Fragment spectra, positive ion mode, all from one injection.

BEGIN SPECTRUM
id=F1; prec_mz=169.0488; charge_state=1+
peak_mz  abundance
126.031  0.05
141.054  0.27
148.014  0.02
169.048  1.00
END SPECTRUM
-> Ion C8H9O4+, likely [M+H]+ of C8H8O4; structure open. Eluted at 2.3 min.
Structure candidates for C8H8O4 [M+H]+, most likely first: 3-methoxy-6-methylcyclohex-5-ene-1,2,4-trione, COC1C(=O)C=C(C)C(=O)C1=O, p=28%; (3-hydroxy-4-methoxyphenyl) formate, COc1ccc(OC=O)cc1O, p=4%; 3-ethylcyclohexane-1,2,4,5-tetrone, CCC1C(=O)C(=O)CC(=O)C1=O, p=4%; not listed, p=64%

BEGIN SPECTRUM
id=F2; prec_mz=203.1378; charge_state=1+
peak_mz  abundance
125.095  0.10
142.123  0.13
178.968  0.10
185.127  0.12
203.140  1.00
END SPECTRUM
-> Peaks explained: 185.127 C9H17N2O2+, 142.123 C8H16NO+. Ion C9H19N2O3+, likely [M+H]+ of C9H18N2O3; structure open. Eluted at 2.5 min.

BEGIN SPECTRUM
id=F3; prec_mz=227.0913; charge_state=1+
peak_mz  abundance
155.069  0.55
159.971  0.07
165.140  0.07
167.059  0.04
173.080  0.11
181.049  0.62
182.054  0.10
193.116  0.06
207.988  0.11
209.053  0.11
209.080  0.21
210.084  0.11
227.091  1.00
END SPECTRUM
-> Fragment formulas: 181.049 C9H9O4+, 155.069 C8H11O3+. Ion C11H15O5+, likely [M+H]+ of C11H14O5; structure open. Eluted at 2.6 min.
Structure candidates for C11H14O5 [M+H]+, most likely first: COc1cc(C(=O)CCO)cc(OC)c1O, p=33%; 3-hydroxy-1-(2-hydroxy-4,5-dimethoxyphenyl)propan-1-one, COc1cc(O)c(C(=O)CCO)cc1OC, p=15%; 3-hydroxy-1-(3-hydroxy-4,5-dimethoxyphenyl)propan-1-one, COc1cc(C(=O)CCO)cc(O)c1OC, p=6%; 3-hydroxy-1-(2-hydroxy-4,6-dimethoxyphenyl)propan-1-one, COc1cc(O)c(C(=O)CCO)c(OC)c1, p=3%; not listed, p=43%

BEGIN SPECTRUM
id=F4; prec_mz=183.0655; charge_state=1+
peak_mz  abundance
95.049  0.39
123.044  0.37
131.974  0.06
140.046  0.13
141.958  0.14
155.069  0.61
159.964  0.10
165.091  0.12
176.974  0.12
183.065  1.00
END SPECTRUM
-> Main product ions: 123.044 C7H7O2+, 95.049 C6H7O+. C9H10O4, seen as [M+H]+. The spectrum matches Syringaldehyde, COc1cc(C=O)cc(OC)c1O (MSI level 2). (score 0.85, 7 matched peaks). Eluted at 2.8 min.

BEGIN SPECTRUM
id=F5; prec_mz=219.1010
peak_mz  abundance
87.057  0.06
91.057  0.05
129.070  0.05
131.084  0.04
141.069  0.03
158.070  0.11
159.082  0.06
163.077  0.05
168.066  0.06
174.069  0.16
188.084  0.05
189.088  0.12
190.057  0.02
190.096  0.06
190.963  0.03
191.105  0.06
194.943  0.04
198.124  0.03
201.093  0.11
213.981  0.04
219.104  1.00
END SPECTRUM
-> Unassigned. Eluted at 2.9 min.

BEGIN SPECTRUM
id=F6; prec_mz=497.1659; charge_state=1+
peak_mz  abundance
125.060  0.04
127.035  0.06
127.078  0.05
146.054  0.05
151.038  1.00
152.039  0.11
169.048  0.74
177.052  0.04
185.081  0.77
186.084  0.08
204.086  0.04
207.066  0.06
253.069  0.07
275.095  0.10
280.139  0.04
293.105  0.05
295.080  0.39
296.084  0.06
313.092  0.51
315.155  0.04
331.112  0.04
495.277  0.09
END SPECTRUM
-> Ion C23H29O12+, likely [M+H]+ of C23H28O12; structure open. Eluted at 3.5 min.
Structure candidates for C23H28O12 [M+H]+, most likely first: COc1cc(C(=O)OCC2OC(Oc3cc(OC)c(OC)c(OC)c3)C(O)C(O)C2O)ccc1O, p=52%; not listed, p=48%

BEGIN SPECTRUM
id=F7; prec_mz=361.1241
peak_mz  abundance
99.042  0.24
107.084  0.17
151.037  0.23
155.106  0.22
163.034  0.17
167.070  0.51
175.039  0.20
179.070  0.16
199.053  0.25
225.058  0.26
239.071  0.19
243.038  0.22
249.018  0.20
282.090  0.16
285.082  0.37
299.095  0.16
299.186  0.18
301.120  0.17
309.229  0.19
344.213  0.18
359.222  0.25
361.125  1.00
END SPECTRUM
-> Unknown. Eluted at 3.7 min.

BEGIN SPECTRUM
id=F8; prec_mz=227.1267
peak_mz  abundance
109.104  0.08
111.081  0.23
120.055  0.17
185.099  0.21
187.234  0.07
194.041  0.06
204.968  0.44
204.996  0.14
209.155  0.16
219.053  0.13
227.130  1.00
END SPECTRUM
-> Unknown. Eluted at 3.8 min.

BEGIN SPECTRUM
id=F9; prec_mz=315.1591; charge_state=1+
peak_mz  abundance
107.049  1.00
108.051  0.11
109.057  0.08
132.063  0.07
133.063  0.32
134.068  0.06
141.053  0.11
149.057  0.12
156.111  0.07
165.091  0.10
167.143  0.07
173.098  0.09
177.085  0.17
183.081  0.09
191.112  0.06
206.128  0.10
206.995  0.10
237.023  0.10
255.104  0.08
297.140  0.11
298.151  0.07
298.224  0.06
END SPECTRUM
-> Fragments: 183.081 C13H11O+, 167.143 C11H19O+, 165.091 C10H13O2+, 141.053 C7H9O3+, 107.049 C7H7O+. Ion C19H23O4+, likely [M+H]+ of C19H22O4; structure open. Eluted at 3.8 min.

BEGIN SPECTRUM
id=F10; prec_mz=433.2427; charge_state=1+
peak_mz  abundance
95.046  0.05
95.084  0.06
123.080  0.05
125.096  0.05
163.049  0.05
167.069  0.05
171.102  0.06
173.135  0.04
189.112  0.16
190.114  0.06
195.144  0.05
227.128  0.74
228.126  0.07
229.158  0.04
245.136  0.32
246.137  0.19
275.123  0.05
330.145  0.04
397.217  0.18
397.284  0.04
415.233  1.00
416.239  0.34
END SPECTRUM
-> Tentative composition C21H37O9+. Eluted at 4.5 min.

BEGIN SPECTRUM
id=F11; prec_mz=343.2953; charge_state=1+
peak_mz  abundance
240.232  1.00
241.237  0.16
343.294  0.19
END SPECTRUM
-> Composition C19H39N2O3+; not identified further. Likely class: Carboxylic acids and derivatives. Eluted at 4.7 min.

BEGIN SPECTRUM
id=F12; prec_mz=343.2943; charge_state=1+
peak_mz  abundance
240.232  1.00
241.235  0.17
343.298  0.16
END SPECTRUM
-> Composition C19H39N2O3+; not identified further. Eluted at 4.8 min.

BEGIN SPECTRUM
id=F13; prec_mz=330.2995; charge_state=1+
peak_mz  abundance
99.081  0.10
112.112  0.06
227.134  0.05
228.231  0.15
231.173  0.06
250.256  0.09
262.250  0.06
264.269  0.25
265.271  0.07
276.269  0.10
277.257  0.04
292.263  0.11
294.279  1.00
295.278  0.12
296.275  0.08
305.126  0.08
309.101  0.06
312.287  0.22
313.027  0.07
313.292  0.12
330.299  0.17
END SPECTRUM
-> Main product ions: 294.279 C19H36NO+, 264.269 C18H34N+. Ion C19H40NO3+, likely [M+H]+ of C19H39NO3; structure open. Eluted at 5.2 min.

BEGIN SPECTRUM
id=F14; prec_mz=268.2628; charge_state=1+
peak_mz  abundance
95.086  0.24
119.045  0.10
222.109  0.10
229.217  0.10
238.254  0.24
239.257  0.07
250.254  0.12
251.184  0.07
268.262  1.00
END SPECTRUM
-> Composition C17H34NO+; not identified further. Eluted at 5.2 min.

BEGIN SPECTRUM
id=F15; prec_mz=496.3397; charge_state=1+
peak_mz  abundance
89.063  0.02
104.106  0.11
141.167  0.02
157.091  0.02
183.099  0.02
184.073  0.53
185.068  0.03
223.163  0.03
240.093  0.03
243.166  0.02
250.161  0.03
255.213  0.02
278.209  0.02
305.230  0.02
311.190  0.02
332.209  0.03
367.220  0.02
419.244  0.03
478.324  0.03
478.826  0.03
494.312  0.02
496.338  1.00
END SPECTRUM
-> [M+H]+ of LPC 16:0, C24H50NO7P (rule-based lipid annotation). Eluted at 5.9 min.

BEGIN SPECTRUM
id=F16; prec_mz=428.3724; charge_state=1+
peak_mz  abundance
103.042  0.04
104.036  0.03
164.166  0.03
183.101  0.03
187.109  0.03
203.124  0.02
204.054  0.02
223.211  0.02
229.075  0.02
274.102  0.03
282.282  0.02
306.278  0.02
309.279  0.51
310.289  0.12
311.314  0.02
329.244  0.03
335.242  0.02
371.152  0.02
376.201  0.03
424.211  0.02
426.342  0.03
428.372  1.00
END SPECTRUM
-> Fragments: 309.279 C20H37O2+, 183.101 C10H15O3+. Composition C25H50NO4+; not identified further. Eluted at 6.2 min.

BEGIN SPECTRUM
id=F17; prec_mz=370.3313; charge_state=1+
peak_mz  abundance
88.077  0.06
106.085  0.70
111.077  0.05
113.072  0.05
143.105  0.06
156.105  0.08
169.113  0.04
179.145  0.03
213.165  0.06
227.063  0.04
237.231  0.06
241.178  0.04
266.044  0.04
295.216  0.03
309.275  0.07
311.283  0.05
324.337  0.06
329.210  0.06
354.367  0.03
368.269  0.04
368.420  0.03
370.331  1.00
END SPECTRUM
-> Composition C22H44NO3+; not identified further. Eluted at 6.8 min.

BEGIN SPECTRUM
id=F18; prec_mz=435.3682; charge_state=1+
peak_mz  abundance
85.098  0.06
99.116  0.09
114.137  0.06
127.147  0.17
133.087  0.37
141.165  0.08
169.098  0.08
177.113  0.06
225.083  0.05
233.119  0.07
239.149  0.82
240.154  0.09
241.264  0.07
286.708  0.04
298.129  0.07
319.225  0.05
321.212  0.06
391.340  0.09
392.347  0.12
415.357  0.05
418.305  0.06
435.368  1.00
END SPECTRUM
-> Main product ions: 391.340 C22H47O5+, 239.149 C10H23O6+, 141.165 C10H21+, 127.147 C9H19+, 99.116 C7H15+. Ion C24H51O6+, likely [M+H]+ of C24H50O6; structure open. Likely class: Organooxygen compounds. Eluted at 7.3 min.
Structure candidates for C24H50O6 [M+H]+, most likely first: CCCCCCCCCCCCCCOCCOCCOCCOCCOCCO, p=38%; CCCCCCCCOCCOCCOCCOCCOCCOCCCCCC, p=10%; CCCCCCCOCCOCCOCCOCCOCCOCCCCCCC, p=7%; CCCCCCCCCCOCCOCCOCCOCCOCCOCCCC, p=3%; not listed, p=42%

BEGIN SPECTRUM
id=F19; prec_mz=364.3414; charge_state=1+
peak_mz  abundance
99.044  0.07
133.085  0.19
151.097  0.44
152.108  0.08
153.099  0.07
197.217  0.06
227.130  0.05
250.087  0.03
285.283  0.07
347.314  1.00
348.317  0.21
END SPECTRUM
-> Ion C20H46NO4+, likely [M+NH4]+ of C20H42O4; structure open. Likely class: Organooxygen compounds. Eluted at 7.3 min.
Structure candidates for C20H42O4 [M+NH4]+, most likely first: 2-[2-(2-tetradecoxyethoxy)ethoxy]ethanol, CCCCCCCCCCCCCCOCCOCCOCCO, p=47%; not listed, p=53%

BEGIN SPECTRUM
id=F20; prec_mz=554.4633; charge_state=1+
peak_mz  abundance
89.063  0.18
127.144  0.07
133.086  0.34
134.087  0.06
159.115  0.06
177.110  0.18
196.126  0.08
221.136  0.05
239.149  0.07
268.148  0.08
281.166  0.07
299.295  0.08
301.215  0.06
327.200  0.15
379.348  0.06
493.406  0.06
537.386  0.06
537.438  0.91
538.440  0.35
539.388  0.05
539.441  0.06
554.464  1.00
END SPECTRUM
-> Composition C29H64NO8+; not identified further. This ion alone may not settle the call. Eluted at 7.5 min.

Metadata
Source: Homo sapiens
Acquired on: maXis
Preparation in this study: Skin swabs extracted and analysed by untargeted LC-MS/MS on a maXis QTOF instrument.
Material: skin swab
Clinical group: healthy
Study: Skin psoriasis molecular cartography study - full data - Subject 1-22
